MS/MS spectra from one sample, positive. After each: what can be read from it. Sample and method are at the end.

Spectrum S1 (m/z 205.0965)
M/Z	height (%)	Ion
91.0528	5.6
105.0685	1.4
115.0535	28.0	C9H7+ (C2H6N2O2 lost)
116.0569	3.3
117.0582	14.8
118.0648	100.0	C8H8N+ (*c1c[nH]c2ccccc12)
119.0681	7.9
127.0529	2.9	C10H7+ (CH6N2O2 lost)
128.0518	1.4
130.0644	21.8	C9H8N+ indolylmethyl (quinolinium)
131.0694	2.2
132.0805	27.0	C9H10N+ (*Cc1c[nH]c2ccccc12)
133.0827	5.0
142.0644	25.9	C10H8N+ (CH5NO2 lost)
143.0725	49.0	C10H9N+•
144.0436	2.2
144.0799	40.6	C10H10N+ (CH3NO2 lost)
145.0820	6.7
146.0598	92.1	C9H8NO+ (C2H5NO lost)
147.0623	10.9
155.0594	3.2
159.0912	15.5	C10H11N2+ tryptophan immonium
160.0757	2.5
160.0939	2.5
170.0595	19.4	C11H8NO+ (H2O + NH3 lost)
171.0628	2.6
188.0701	14.2	C11H10NO2+ (NH3 lost)
189.0738	2.0
Identity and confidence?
Level 2: Tryptophan | C11H12N2O2 | [M+H]+ | NC(Cc1c[nH]c2ccccc12)C(=O)O A positional isomer or stereoisomer could give the same spectrum. Belongs to Indoles and derivatives. Observed at 0.9 min.

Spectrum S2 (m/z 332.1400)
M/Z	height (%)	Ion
120.0795	5.2	C8H10N+
128.1062	4.5	C7H14NO+
136.0552	5.1	C8H7FN+
173.1279	32.9
189.0462	9.2	C10H6FN2O+
189.0818	5.0	C11H10FN2+
191.0609	8.7	C10H8FN2O+
197.0660	5.0
202.0632	5.1
203.0605	20.6
204.0677	27.5
205.0769	17.7	C11H10FN2O+
206.0813	5.3
217.0793	5.6
219.0939	4.9
231.0546	38.0	C12H8FN2O2+
231.0920	17.6
232.0987	4.7
240.1136	4.5
245.1074	100.0
246.1095	15.2
268.1463	11.5
288.1498	49.6	C16H19FN3O+ (CO2 lost)
289.0959	4.2	C15H14FN2O3+ (C2H5N lost)
289.1526	10.5
314.1290	42.9	C17H17FN3O2+ (H2O lost)
315.1321	7.4
332.1394	43.8	C17H19FN3O3+ (precursor)
Annotation?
C17H19FN3O3+; most likely C17H18FN3O3 as [M+H]+. No structure assigned. Class: Quinolines and derivatives. (p = 0.98). Observed at 3.3 min.

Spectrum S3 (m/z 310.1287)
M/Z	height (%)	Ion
103.0546	20.0	C8H7+
110.0711	17.5
120.0807	100.0	C8H10N+
123.0455	11.2
129.0997	18.1
132.0793	34.2
134.0930	14.1
136.0756	71.7	C8H10NO+
143.0539	13.4
147.0427	10.9	C9H7O2+
149.1132	11.3
158.0930	10.7
161.0674	14.2
165.0534	33.3	C9H9O3+
166.0859	66.6	C9H12NO2+
167.0861	15.5
174.0900	13.7	C11H12NO+
178.0842	12.1
180.0853	11.8	C6H14NO5+
182.0787	18.3
202.0874	15.5
212.1060	11.7	C14H14NO+ (CH6O5 lost)
213.1212	13.3
228.1052	13.0
244.0935	11.1	C11H16O6+•
246.1114	16.4	C14H16NO3+ (CH2O2 + H2O lost)
264.1230	22.2	C14H18NO4+ (CH2O2 lost)
292.1169	21.8	C15H18NO5+ (H2O lost)
Identity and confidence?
Composition C15H20NO6+; not identified further. (p = 0.97). Observed at 0.5 min.

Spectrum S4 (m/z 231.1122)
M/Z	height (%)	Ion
115.0508	5.5	C4H7N2O2+
116.0595	3.0
117.0574	5.7
118.0644	8.7	C8H8N+
128.0512	4.0
130.0650	23.2	C9H8N+ indolylmethyl (quinolinium)
131.0689	5.1
141.0681	4.0
142.0631	4.5
143.0725	63.2	C10H9N+•
144.0788	18.4
146.0588	11.8	C9H8NO+ (C4H7NO lost)
154.0640	20.8	C11H8N+ (C2H7NO2 lost)
155.0687	5.0
156.0793	18.3	C11H10N+ (C2H5NO2 lost)
157.0871	9.9
158.0955	100.0	C11H12N+ (C2H3NO2 lost)
159.0984	17.4
167.0715	12.8	C12H9N+•
168.0798	33.6	C12H10N+ (CH5NO2 lost)
169.0839	11.2
170.0960	8.9
183.1468	3.2
188.0714	4.9
189.0700	3.1
196.0737	5.5
212.0378	3.5
215.0889	3.0
Annotation?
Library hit: Tetrahydroharman-3-carboxylic acid; C13H14N2O2; [M+H]+; CC1NC(C(=O)O)Cc2c1[nH]c1ccccc21. Class: Harmala alkaloids. Observed at 2.2 min.

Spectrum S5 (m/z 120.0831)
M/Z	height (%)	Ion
63.0024	1.1
63.9479	1.1
91.0538	13.0	C7H7+ (CH3N lost)
92.0562	1.3
93.0570	1.4
101.0366	1.8
102.0461	9.4
102.0660	1.2
103.0543	100.0	C8H7+ (NH3 lost)
104.0567	14.5
105.0555	1.7
117.0575	1.0
118.0648	10.8
120.0802	18.7	C8H10N+ (precursor)
Identity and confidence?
Composition C8H10N+; not identified further. (p = 0.92). Observed at 0.5 min.

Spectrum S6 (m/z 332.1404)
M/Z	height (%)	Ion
110.0691	3.6
120.0806	3.5
129.1013	4.3	C6H13N2O+
159.0922	4.2	C7H12FN2O+
170.0589	3.8
185.0731	4.1
189.0462	10.5	C10H6FN2O+
191.0603	6.4	C10H8FN2O+
203.0638	6.1
204.0677	15.8
205.0762	18.2
206.0821	4.4
212.0737	3.6
217.0757	5.4
218.0831	5.6
219.0903	3.8
231.0547	25.1	C12H8FN2O2+
231.0898	21.4	C16H11N2+
232.0921	5.1
245.1074	100.0
246.1116	8.1
268.1451	8.0
271.0896	4.7
288.1490	57.2	C16H19FN3O+ (CO2 lost)
289.1514	7.0
314.1294	36.7	C17H17FN3O2+ (H2O lost)
315.1287	5.7
332.1385	35.9	C17H19FN3O3+ (precursor)
What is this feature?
C17H19FN3O3+; most likely C17H18FN3O3 as [M+H]+. No structure assigned. Class: Quinolines and derivatives. (p = 0.98). Observed at 3.3 min.

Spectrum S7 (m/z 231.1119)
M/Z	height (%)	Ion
115.0527	3.6
117.0589	3.6
118.0631	13.5
130.0642	27.3	C9H8N+ indolylmethyl (quinolinium)
131.0688	3.8
132.0795	5.6
141.0683	3.7
142.0680	7.6
143.0724	57.0	C10H9N+•
144.0788	16.6
146.0587	15.0	C9H8NO+ (C4H7NO lost)
154.0642	16.8	C11H8N+ (C2H7NO2 lost)
155.0721	4.1
156.0800	25.5	C11H10N+ (C2H5NO2 lost)
157.0868	9.2
158.0960	100.0	C11H12N+ (C2H3NO2 lost)
159.0981	14.6
167.0714	11.2	C12H9N+•
168.0797	41.6	C12H10N+ (CH5NO2 lost)
169.0825	12.9
170.0576	3.8
170.0973	3.8
187.1213	3.4
188.0692	7.0	C11H10NO2+ (C2H5N lost)
196.0750	4.2	C13H10NO+ (H2O + NH3 lost)
197.0770	3.7
212.0371	4.0
214.0847	5.9	C13H12NO2+ (NH3 lost)
What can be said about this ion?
Neutral formula C13H14N2O2 ([M+H]+); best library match Tetrahydroharman-3-carboxylic acid, SMILES CC1NC(C(=O)O)Cc2c1[nH]c1ccccc21. (Harmala alkaloids). Observed at 2.2 min.

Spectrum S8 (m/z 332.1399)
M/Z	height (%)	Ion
103.0538	14.7	C8H7+
120.0800	16.1	C8H10N+
129.1020	13.0	C6H13N2O+
152.0750	8.8
171.1478	60.4
173.1275	36.3
174.0655	9.6	C9H8N3O+
185.1641	11.9
191.0594	18.2
199.1436	14.6
203.0608	14.7	C11H8FN2O+
204.0681	16.5
205.0752	26.3	C14H9N2+
219.0898	13.2	C15H11N2+
225.0993	9.1
231.0550	39.7	C12H8FN2O2+
231.0908	20.3	C16H11N2+
231.1715	16.3
245.1078	100.0
246.1115	12.8
268.1404	12.1
286.1335	10.1	C16H17FN3O+ (CH2O2 lost)
288.1500	52.9	C16H19FN3O+ (CO2 lost)
289.1499	9.6
314.1280	52.7	C17H17FN3O2+ (H2O lost)
315.1360	9.5
315.1618	8.5
332.1400	55.7	C17H19FN3O3+ (precursor)
Which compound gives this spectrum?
C17H19FN3O3+; most likely C17H18FN3O3 as [M+H]+. No structure assigned. Class: Quinolines and derivatives. (p = 0.99). Observed at 3.2 min.

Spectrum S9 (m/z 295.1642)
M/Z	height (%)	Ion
91.0521	4.9
107.0456	6.3	C2H7N2O3+
109.0655	6.2
116.0671	3.4
117.0584	3.3
119.0486	20.6	C8H7O+
120.0505	4.2
120.0799	20.7	C8H10N+
121.0858	3.9
123.0422	3.0
129.1019	4.1	C6H13N2O+
130.0626	5.0
131.0451	3.2
136.0753	100.0	C8H10NO+
137.0770	17.1
144.0813	4.8
147.0409	9.2
149.0599	4.9	C9H9O2+
149.1079	8.4
166.0860	9.7	C9H12NO2+
167.1168	3.2
177.0648	3.7
186.0894	6.0
187.1061	6.1	C8H15N2O3+
190.0733	3.9
191.1167	8.3	C11H15N2O+
232.0954	5.8	C13H14NO3+ (C2H9NO lost)
236.1299	3.2
Which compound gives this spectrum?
C15H23N2O4+; most likely C15H22N2O4 as [M+H]+. No structure assigned. Class: Carboxylic acids and derivatives. (p = 0.95). Observed at 1.7 min.

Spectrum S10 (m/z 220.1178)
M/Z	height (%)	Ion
96.0815	29.5
98.0228	41.4	C4H4NO2+
103.0527	20.4
120.0802	26.3	C8H10N+
122.0571	18.2
124.0744	57.8	C7H10NO+ (C2H8O4 lost)
130.0645	100.0	C9H8N+ (H10O5 lost)
131.0644	20.2
131.0904	15.6
132.0445	67.5	C8H6NO+ (CH12O4 lost)
132.1017	32.5	C6H14NO2+ (C3H4O3 lost)
134.0929	16.8
142.0855	54.9	C7H12NO2+ (C2H6O3 lost)
143.0873	20.4
146.0811	24.2	C6H12NO3+ (C3H6O2 lost)
146.9713	23.4
149.0753	17.4
156.1059	26.7
158.0566	38.2
160.0939	18.4
173.1261	49.1
175.0861	29.5
184.0925	25.5
193.0913	16.0
197.1143	21.8
202.1071	29.5	C9H16NO4+ (H2O lost)
203.1141	16.4
213.0645	21.2
What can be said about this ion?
Composition C9H18NO5+; not identified further. (p = 0.96). Observed at 0.5 min.

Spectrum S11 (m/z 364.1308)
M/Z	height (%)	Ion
162.0576	3.1
190.0542	16.9
191.0565	1.9
205.0414	1.8
217.0403	7.8	C11H6FN2O2+
218.0481	11.0	C11H7FN2O2+•
231.0566	3.5
236.0593	1.8
240.0748	1.5
241.0838	1.9
244.0654	1.6
245.0714	3.4
262.0730	1.2
271.0874	3.3
272.0906	1.3
282.1245	2.6
288.1140	7.2	C15H15FN3O2+ (C2H4O3 lost)
289.1021	1.9
300.1331	1.3
306.1246	5.8	C15H17FN3O3+ (C2H2O2 lost)
307.1269	1.1
326.1138	7.3
327.1182	1.2
344.1246	2.5
346.1204	100.0	C17H17FN3O4+ (H2O lost)
347.1231	12.6
348.1245	2.3
364.1310	76.1	C17H19FN3O5+ (precursor)
What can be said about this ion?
C17H19FN3O5+; most likely C17H18FN3O5 as [M+H]+. No structure assigned. Class: Quinolines and derivatives. (p = 0.98). Observed at 3.3 min.

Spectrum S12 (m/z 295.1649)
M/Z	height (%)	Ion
91.0543	8.5	C7H7+
107.0489	2.5
118.0695	2.0
119.0489	21.4	C8H7O+
120.0523	2.3
121.0644	2.6	C8H9O+
130.0616	2.6
130.0851	3.1	C6H12NO2+
132.0979	2.2
136.0754	100.0	C8H10NO+
137.0773	19.0
146.0789	2.1
147.0446	2.7
148.0368	2.3
156.0775	2.9
159.0903	3.1
163.0367	9.8
165.1404	2.2
167.0847	2.1
192.0985	2.4
195.1132	2.8
201.7632	2.3
206.1176	2.0
218.0456	1.9
219.0800	2.4
232.1044	2.1
233.0897	2.2
250.1832	2.0
What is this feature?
Formula C15H22N2O4, ion [M+H]+. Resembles H-Tyr-Leu-OH (CC(C)CC(NC(=O)C(N)Cc1ccc(O)cc1)C(=O)O) but not peak for peak; possibly an isomer. Ambiguous: H-Tyr-Ile-OH (CCC(C)C(NC(=O)C(N)Cc1ccc(O)cc1)C(=O)O) fits too. Class: Organic acids and derivatives > Carboxylic acids and derivatives. Observed at 2.2 min.

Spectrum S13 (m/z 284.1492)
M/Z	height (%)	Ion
99.0432	2.2
103.0545	10.5	C8H7+
105.0697	100.0	C8H9+
106.0734	15.0
110.0693	4.0
120.0812	2.2	C8H10N+
125.0729	2.6
129.0672	2.6
130.0746	2.8
132.0795	2.1	C9H10N+
134.0961	25.9	C9H12N+
135.0976	3.2
136.0385	2.3
136.0768	3.7
137.0768	2.4
138.0543	2.3
144.0782	2.5
146.0959	2.3	C10H12N+
164.1065	3.5	C10H14NO+
176.1091	2.5
180.1014	3.4
201.0523	2.6
204.0999	3.1
206.1158	2.8
248.1266	17.9	C14H18NO3+ (2 H2O lost)
249.1323	4.8
266.1376	65.9	C14H20NO4+ (H2O lost)
267.1423	8.1
Best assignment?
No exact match. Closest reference: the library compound, OCC(O)C(O)C(O)C(CO)NCCc1ccccc1 ([M+H]+ 286.1649), shifted by -2.0157 (-H2). Ion C14H22NO5+, neutral C14H21NO5. The formula is firmer than the structure. Observed at 0.8 min.

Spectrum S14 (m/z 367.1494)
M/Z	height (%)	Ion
110.0710	17.9
118.0668	23.6
120.0811	18.5
129.1012	13.8
130.0634	22.2
132.0796	30.0	C9H10N+
142.0599	11.6
144.0806	42.0	C10H10N+
146.0596	64.0	C9H8NO+
147.0603	14.3
156.0799	44.5	C11H10N+
158.0827	12.8
168.0805	23.8	C12H10N+
170.0591	16.1	C11H8NO+
183.0919	20.7	C12H11N2+
184.0763	11.2
188.0698	100.0	C11H10NO2+
189.0720	17.0
205.0956	11.9
215.1391	16.6
218.0640	18.3
229.0973	35.9	C13H13N2O2+
258.1089	23.1	C12H18O6+•
276.1234	15.2	C15H18NO4+ (C2H5NO3 lost)
303.1328	12.2	C16H19N2O4+ (CH2O2 + H2O lost)
314.0953	14.4
332.1129	26.6	C17H18NO6+ (H2O + NH3 lost)
349.1370	15.0
What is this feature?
Formula C17H22N2O7, ion [M+H]+. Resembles 1-beta-D-Glucopyranosyl-L-tryptophan (NC(Cc1cn(C2OC(CO)C(O)C(O)C2O)c2ccccc12)C(=O)O) but not peak for peak; possibly an isomer. (Nucleoside and nucleotide analogues). Observed at 0.9 min.

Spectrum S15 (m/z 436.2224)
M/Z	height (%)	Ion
117.0333	9.6	C8H5O+
119.0489	9.9	C8H7O+
120.0568	9.1
120.0820	14.3
129.1033	13.4
136.0754	8.9	C8H10NO+
145.0285	11.0	C9H5O2+
146.0345	15.7	C7H4N3O+
172.1444	12.5	C8H18N3O+
185.1680	9.7
202.0818	15.9	C7H12N3O4+
203.0943	15.6	C12H13NO2+•
216.1349	9.3
263.0687	15.1	C17H11O3+
265.0860	44.7	C17H13O3+
290.0795	15.8	C18H12NO3+
291.0642	50.7	C18H11O4+
292.0652	14.4
293.0801	12.0	C18H13O4+
347.1399	16.3
348.1228	100.0	C21H18NO4+ (C4H12N2 lost)
349.1274	27.2
362.1378	15.1	C22H20NO4+ (C3H10N2 lost)
365.1452	14.9
418.2089	13.8	C25H28N3O3+ (H2O lost)
419.1965	54.6	C25H27N2O4+ (NH3 lost)
420.1966	15.4
436.2222	99.2	C25H30N3O4+ (precursor)
Which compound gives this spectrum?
C25H30N3O4+; most likely C25H29N3O4 as [M+H]+. No structure assigned. (p = 0.95). Observed at 3.7 min.
Candidates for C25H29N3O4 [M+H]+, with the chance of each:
Cadabicine, O=C1C=Cc2ccc(O)c(c2)Oc2ccc(cc2)C=CC(=O)NCCCNCCCCN1 28%
O=C1C=Cc2ccc(cc2)Oc2cc(ccc2O)C=CC(=O)NCCCNCCCCN1 (in silico) 8%
none of these 64%

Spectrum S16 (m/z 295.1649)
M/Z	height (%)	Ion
91.0547	10.8	C7H7+
92.0565	1.4
107.0476	3.8
117.0580	1.5
118.0651	2.5
119.0489	24.5	C8H7O+
120.0524	2.8
121.0659	2.1
129.0994	1.4
136.0752	100.0	C8H10NO+
137.0782	9.7
141.0869	1.1
151.0870	1.0
157.0625	1.0
158.0931	2.1
163.0395	4.7
172.0988	1.1
173.1264	1.6
182.0678	1.1
234.1119	1.3
Which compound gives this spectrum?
Formula C15H22N2O4, ion [M+H]+. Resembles H-Tyr-Leu-OH (CC(C)CC(NC(=O)C(N)Cc1ccc(O)cc1)C(=O)O) but not peak for peak; possibly an isomer. The isomer H-Tyr-Ile-OH (CCC(C)C(NC(=O)C(N)Cc1ccc(O)cc1)C(=O)O) fits about as well. Belongs to Organic acids and derivatives / Carboxylic acids and derivatives. Observed at 2.4 min.

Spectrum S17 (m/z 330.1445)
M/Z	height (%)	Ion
110.0705	19.6	C5H8N3+
120.0810	15.7	C8H10N+
132.0820	12.1
170.0572	12.8	C8H10O4+•
173.1274	17.3
174.0857	17.9
183.1095	16.3
185.1649	18.9
187.0496	23.9	C10H7N2O2+
200.0698	31.6	C12H10NO2+
201.0643	32.6	C11H9N2O2+
201.1274	14.7	C14H17O+
202.0738	32.3	C11H10N2O2+•
215.0824	19.2
217.0965	25.2	C12H13N2O2+
218.1008	14.5
219.1327	20.3
227.0854	19.0
229.0593	42.8	C12H9N2O3+
229.0958	14.5	C13H13N2O2+
229.1544	15.4
243.1123	76.0	C14H15N2O2+ (C3H5NO2 lost)
245.1092	15.1
286.1536	74.0	C16H20N3O2+ (CO2 lost)
288.1536	13.1
312.1345	100.0	C17H18N3O3+ (H2O lost)
314.1308	18.8
330.1429	84.7	C17H20N3O4+ (precursor)
Identity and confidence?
C17H20N3O4+; most likely C17H19N3O4 as [M+H]+. No structure assigned. Class: Diazinanes. (p = 0.92). Observed at 2.8 min.
Candidates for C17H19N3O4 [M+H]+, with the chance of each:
O=C(O)c1cn(C2CC2)c2cc(N3CCNCC3)c(O)cc2c1=O 39%
O=C(O)c1cn(C2CC2)c2cc(N3CCNCC3)cc(O)c2c1=O (in silico) 5%
none of these 56%

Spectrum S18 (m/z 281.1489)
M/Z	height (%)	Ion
91.0541	11.7	C7H7+
103.0528	9.2
105.0696	47.0	C8H9+
107.0497	3.4
110.0713	3.8
116.0703	5.5	C5H10NO2+
118.0633	3.2
119.0495	23.1	C8H7O+
120.0533	5.5
120.0811	6.5	C8H10N+
121.0612	3.6
123.0455	4.0
130.0638	4.5	C9H8N+
132.0799	3.3
134.0955	15.6	C9H12N+
135.0670	3.8
136.0753	100.0	C8H10NO+
137.0774	12.2
149.1063	5.3	C9H13N2+
156.0823	5.8
164.1056	3.5
165.0525	5.7
165.0984	3.9
176.1066	5.6	C11H14NO+
195.1115	7.3	C10H15N2O2+ (C4H6O2 lost)
248.1260	8.4
266.1376	37.4
281.1467	3.6	C14H21N2O4+ (precursor)
What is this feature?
C14H21N2O4+; most likely C14H20N2O4 as [M+H]+. No structure assigned. Class: Carboxylic acids and derivatives. (p = 0.96). Observed at 0.7 min.

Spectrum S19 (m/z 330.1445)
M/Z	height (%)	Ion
103.0560	12.4
120.0789	13.2
132.0813	13.0	C9H10N+
142.1216	11.1
173.1276	14.1
174.0874	12.2	C6H12N3O3+
187.0508	16.9
187.1418	15.7
200.0690	26.4	C12H10NO2+
201.0672	14.9
202.0736	23.2	C11H10N2O2+•
203.0759	20.4
215.0436	12.4	C11H7N2O3+
215.0757	14.2
217.0965	43.9	C12H13N2O2+
219.1311	18.9
228.0486	14.6
229.0607	35.4	C12H9N2O3+
229.0947	27.9
229.1551	16.7
243.0763	16.1	C13H11N2O3+ (C4H9NO lost)
243.1112	100.0	C14H15N2O2+ (C3H5NO2 lost)
244.1137	21.1
245.1050	17.5	C14H15NO3+•
286.1547	82.2	C16H20N3O2+ (CO2 lost)
312.1328	91.7	C17H18N3O3+ (H2O lost)
313.1346	20.3
330.1431	71.2	C17H20N3O4+ (precursor)
Identity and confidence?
C17H20N3O4+; most likely C17H19N3O4 as [M+H]+. No structure assigned. Class: Diazinanes. (p = 0.98). Observed at 2.8 min.
Candidates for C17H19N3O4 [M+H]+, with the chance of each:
O=C(O)c1cn(C2CC2)c2cc(N3CCNCC3)c(O)cc2c1=O 39%
O=C(O)c1cn(C2CC2)c2cc(N3CCNCC3)cc(O)c2c1=O (in silico) 4%
none of these 57%

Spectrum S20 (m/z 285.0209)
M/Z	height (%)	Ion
92.0495	13.1	C6H6N+ (*c1ccc(N)cc1)
93.0518	2.3
108.0445	88.4	C6H6NO+
109.0467	6.7
110.0516	1.7
130.0166	12.6	C4H5ClN3+ (*Nc1ccc(Cl)nn1)
132.0128	3.5
156.0110	100.0	C6H6NO2S+ (*S(=O)(=O)c1ccc(N)cc1)
157.0132	6.4
158.0051	4.4
175.1224	1.2
177.1021	1.4
184.0750	3.7
219.0438	1.3
285.0211	1.3	C10H10ClN4O2S+ (precursor)
Annotation?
C10H9ClN4O2S, seen as [M+H]+; assigned to Sulfachloropyridazine, Nc1ccc(S(=O)(=O)Nc2ccc(Cl)nn2)cc1. Class: Benzene and substituted derivatives. (p = 0.90). Observed at 3.5 min.
Candidates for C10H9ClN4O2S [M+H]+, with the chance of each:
Sulfachloropyridazine, Nc1ccc(S(=O)(=O)Nc2ccc(Cl)nn2)cc1 90%
Sulfaclozine, Nc1ccc(S(=O)(=O)Nc2cncc(Cl)n2)cc1 4%
none of these 6%

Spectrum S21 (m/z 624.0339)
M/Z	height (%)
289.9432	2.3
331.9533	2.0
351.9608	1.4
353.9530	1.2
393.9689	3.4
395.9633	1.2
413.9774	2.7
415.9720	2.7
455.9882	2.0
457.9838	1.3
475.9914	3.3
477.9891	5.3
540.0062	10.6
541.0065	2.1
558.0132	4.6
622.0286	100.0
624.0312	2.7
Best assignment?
Unknown. Observed at 1.6 min.

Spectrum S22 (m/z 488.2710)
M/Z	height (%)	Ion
101.0704	26.9	C4H9N2O+
102.0545	14.8	C4H8NO2+
129.0658	12.9	C5H9N2O2+
130.0501	17.8	C5H8NO3+
132.0794	10.7	C9H10N+
132.1015	29.3	C6H14NO2+
136.0759	13.8	C8H10NO+
138.0897	10.8	C6H10N4+•
147.0759	26.9	C5H11N2O3+
156.1006	11.2	C8H14NO2+
159.0911	23.9	C10H11N2+
159.1127	36.8	C7H15N2O2+
170.0440	10.8	C7H8NO4+
183.1123	73.6	C9H15N2O2+
184.1155	10.6
187.1078	15.5	C8H15N2O3+
189.0871	11.1	C7H13N2O4+
197.1283	57.6	C10H17N2O2+
201.1226	88.9	C9H17N2O3+
202.1248	11.0
204.0981	18.3	C7H14N3O4+
211.1076	30.7	C10H15N2O3+
229.1187	13.5	C10H17N2O4+
242.1495	95.4	C11H20N3O3+
243.1337	100.0	C11H19N2O4+
244.1367	12.8
260.1581	26.1
339.1660	15.8	C15H23N4O5+
Identity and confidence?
C21H38N5O8+; most likely C21H37N5O8 as [M+H]+. No structure assigned. (p = 0.97). Observed at 3.2 min.

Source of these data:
The study covers: Homo sapiens, Rattus norvegicus
Mass spectrometer: maXis
Preparation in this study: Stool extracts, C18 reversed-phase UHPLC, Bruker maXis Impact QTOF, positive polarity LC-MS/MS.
Material: stool
Method: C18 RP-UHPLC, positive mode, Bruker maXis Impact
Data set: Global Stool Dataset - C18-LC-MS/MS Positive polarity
Keywords: Stool
MassIVE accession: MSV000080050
